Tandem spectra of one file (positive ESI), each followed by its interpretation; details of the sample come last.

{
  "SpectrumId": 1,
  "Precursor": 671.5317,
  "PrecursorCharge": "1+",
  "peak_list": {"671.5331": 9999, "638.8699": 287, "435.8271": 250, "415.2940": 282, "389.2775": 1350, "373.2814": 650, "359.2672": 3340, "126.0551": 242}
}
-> Unknown. RT 11.3 min.

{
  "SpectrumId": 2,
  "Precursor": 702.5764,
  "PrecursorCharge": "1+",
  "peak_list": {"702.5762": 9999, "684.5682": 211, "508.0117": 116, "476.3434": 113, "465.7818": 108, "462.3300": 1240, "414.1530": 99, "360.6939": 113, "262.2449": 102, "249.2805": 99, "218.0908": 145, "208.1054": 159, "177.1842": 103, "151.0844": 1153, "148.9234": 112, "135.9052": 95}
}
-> Not annotated. RT 11.3 min.

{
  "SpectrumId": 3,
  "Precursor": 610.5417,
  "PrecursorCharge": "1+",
  "peak_list": {"592.5280": 852, "565.5674": 2004, "327.3378": 518, "326.2689": [2737, "C19H36NO3+"], "310.3100": [3523, "C20H40NO+"], "309.3264": 1025, "308.2587": [9999, "C19H34NO2+"], "299.3066": 1053, "294.2434": [1363, "C18H32NO2+"], "284.2949": [3466, "C18H38NO+"], "283.2621": 418, "282.2791": [3618, "C18H36NO+"], "281.2961": 1280, "276.2321": [2176, "C18H30NO+"], "248.2374": [1461, "C17H30N+"], "235.2056": [1249, "C16H27O+"], "234.2219": [7504, "C16H28N+"], "148.8177": 332, "138.1505": 322, "133.1004": [439, "C10H13+"], "122.0869": 417, "110.0604": [1472, "C6H8NO+"], "95.0858": 379, "91.9033": 576, "81.0703": [411, "C6H9+"], "75.0374": 402}
}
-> Ion C37H72NO5+, likely [M+H]+ of C37H71NO5; structure open. RT 11.3 min.

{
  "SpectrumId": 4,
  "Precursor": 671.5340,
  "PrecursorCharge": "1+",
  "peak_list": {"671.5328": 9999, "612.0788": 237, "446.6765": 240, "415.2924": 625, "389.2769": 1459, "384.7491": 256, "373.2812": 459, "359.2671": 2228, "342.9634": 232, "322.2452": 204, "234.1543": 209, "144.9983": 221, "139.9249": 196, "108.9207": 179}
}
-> No annotation. RT 11.3 min.

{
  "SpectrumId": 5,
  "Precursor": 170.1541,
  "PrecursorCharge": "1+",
  "peak_list": {"170.1541": [8310, "C10H20NO+ (precursor)"], "128.1434": [9999, "C8H18N+"], "111.1169": [1902, "C8H15+"]}
}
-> Ion C10H20NO+, likely [M+H]+ of C10H19NO; structure open. RT 11.4 min.

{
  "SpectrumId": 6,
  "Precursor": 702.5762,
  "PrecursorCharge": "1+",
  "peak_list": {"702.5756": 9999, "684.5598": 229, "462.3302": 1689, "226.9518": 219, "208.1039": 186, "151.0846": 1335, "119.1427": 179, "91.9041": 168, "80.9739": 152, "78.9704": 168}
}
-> No confident match or formula. RT 11.5 min.

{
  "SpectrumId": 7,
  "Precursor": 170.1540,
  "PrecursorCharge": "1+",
  "peak_list": {"170.1541": [8461, "C10H20NO+ (precursor)"], "128.1435": [9999, "C8H18N+"], "111.1169": [2002, "C8H15+"]}
}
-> Ion C10H20NO+, likely [M+H]+ of C10H19NO; structure open. RT 11.5 min.

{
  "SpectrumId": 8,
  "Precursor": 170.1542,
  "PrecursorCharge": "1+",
  "peak_list": {"170.1541": [8100, "C10H20NO+ (precursor)"], "128.1435": [9999, "C8H18N+"], "111.1169": [1918, "C8H15+"]}
}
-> Ion C10H20NO+, likely [M+H]+ of C10H19NO; structure open. RT 11.6 min.

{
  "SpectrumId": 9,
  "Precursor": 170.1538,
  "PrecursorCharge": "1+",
  "peak_list": {"170.1541": [8832, "C10H20NO+ (precursor)"], "128.1435": [9999, "C8H18N+"], "111.1169": [2148, "C8H15+"]}
}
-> Ion C10H20NO+, likely [M+H]+ of C10H19NO; structure open. RT 11.7 min.

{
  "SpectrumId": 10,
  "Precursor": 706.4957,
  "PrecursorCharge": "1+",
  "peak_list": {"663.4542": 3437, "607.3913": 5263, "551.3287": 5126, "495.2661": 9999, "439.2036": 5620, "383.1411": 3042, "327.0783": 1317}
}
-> Not annotated. RT 11.8 min.

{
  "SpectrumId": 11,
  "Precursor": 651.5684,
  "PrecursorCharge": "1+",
  "peak_list": {"383.3269": [495, "C22H43N2O3+"], "369.3109": 349, "365.3167": [2607, "C22H41N2O2+"], "351.3016": [1943, "C21H39N2O2+"], "333.2908": 365, "141.0655": [531, "C6H9N2O2+"], "115.0867": [9999, "C5H11N2O+"]}
}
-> Ion C39H75N2O5+, likely [M+H]+ of C39H74N2O5; structure open. Class: Carboxylic acids and derivatives. RT 11.8 min.
Ranked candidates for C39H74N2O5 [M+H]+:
  CCCCCCCCC=CCCCCCCCC(=O)OC(CCCCCCCCCCCCC)CC(=O)NC(CCCN)C(=O)O (in silico): 0.09
  CCCCCCCCC=CCCCCCCCC(=O)OC(CCCCCCCC)CCCCCCC(=O)NC(CCCN)C(=O)O: 0.07
  other: 0.84

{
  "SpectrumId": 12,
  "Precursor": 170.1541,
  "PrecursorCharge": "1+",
  "peak_list": {"170.1541": [8300, "C10H20NO+ (precursor)"], "128.1435": [9999, "C8H18N+"], "111.1169": [2208, "C8H15+"]}
}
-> Ion C10H20NO+, likely [M+H]+ of C10H19NO; structure open. RT 11.9 min.

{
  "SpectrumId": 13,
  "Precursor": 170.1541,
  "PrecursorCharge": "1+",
  "peak_list": {"170.1541": [8935, "C10H20NO+ (precursor)"], "128.1435": [9999, "C8H18N+"], "111.1169": [2033, "C8H15+"]}
}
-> Ion C10H20NO+, likely [M+H]+ of C10H19NO; structure open. RT 12.0 min.

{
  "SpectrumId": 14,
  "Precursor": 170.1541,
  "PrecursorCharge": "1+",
  "peak_list": {"170.1540": [8393, "C10H20NO+ (precursor)"], "128.1434": [9999, "C8H18N+"], "111.1169": [2041, "C8H15+"]}
}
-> Ion C10H20NO+, likely [M+H]+ of C10H19NO; structure open. RT 12.1 min.

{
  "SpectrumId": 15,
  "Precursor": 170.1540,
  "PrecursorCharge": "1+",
  "peak_list": {"170.1541": [8549, "C10H20NO+ (precursor)"], "128.1434": [9999, "C8H18N+"], "111.1169": [2125, "C8H15+"]}
}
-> Ion C10H20NO+, likely [M+H]+ of C10H19NO; structure open. RT 12.2 min.

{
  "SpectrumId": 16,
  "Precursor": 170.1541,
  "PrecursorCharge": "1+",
  "peak_list": {"170.1540": [8368, "C10H20NO+ (precursor)"], "128.1434": [9999, "C8H18N+"], "111.1169": [1950, "C8H15+"]}
}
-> Ion C10H20NO+, likely [M+H]+ of C10H19NO; structure open. RT 12.3 min.

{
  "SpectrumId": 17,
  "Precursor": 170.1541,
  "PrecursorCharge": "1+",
  "peak_list": {"170.1541": [8153, "C10H20NO+ (precursor)"], "128.1434": [9999, "C8H18N+"], "111.1169": [2030, "C8H15+"]}
}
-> Ion C10H20NO+, likely [M+H]+ of C10H19NO; structure open. RT 12.3 min.
Ranked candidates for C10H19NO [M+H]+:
  N-oct-7-enylacetamide, C=CCCCCCCNC(C)=O: 0.30
  other: 0.70

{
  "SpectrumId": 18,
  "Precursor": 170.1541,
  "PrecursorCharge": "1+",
  "peak_list": {"170.1542": [7934, "C10H20NO+ (precursor)"], "128.1435": [9999, "C8H18N+"], "111.1170": [2086, "C8H15+"]}
}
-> Ion C10H20NO+, likely [M+H]+ of C10H19NO; structure open. RT 12.4 min.

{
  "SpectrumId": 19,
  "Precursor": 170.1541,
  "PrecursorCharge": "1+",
  "peak_list": {"170.1542": [8178, "C10H20NO+ (precursor)"], "128.1436": [9999, "C8H18N+"], "111.1170": [2115, "C8H15+"]}
}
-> Ion C10H20NO+, likely [M+H]+ of C10H19NO; structure open. RT 12.5 min.

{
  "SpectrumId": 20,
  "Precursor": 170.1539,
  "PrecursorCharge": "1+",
  "peak_list": {"170.1541": [8793, "C10H20NO+ (precursor)"], "128.1435": [9999, "C8H18N+"], "111.1170": [2479, "C8H15+"]}
}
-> Ion C10H20NO+, likely [M+H]+ of C10H19NO; structure open. RT 12.6 min.

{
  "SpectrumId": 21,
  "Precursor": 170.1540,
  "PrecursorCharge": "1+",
  "peak_list": {"170.1540": [8256, "C10H20NO+ (precursor)"], "128.1434": [9999, "C8H18N+"], "111.1169": [2101, "C8H15+"]}
}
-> Ion C10H20NO+, likely [M+H]+ of C10H19NO; structure open. RT 12.7 min.
Ranked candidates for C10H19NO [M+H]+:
  N-oct-7-enylacetamide, C=CCCCCCCNC(C)=O: 0.30
  other: 0.70

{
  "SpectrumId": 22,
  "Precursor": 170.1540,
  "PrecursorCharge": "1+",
  "peak_list": {"170.1540": [8153, "C10H20NO+ (precursor)"], "128.1434": [9999, "C8H18N+"], "111.1169": [2058, "C8H15+"]}
}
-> Ion C10H20NO+, likely [M+H]+ of C10H19NO; structure open. RT 12.8 min.

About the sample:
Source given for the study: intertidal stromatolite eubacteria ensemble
MS platform: Q Exactive
Preparation in this study: Stromatolite extracts and Combiflash C18 fractions analysed by LC-MS/MS on a Q Exactive.
Setting: intertidal pool
Project: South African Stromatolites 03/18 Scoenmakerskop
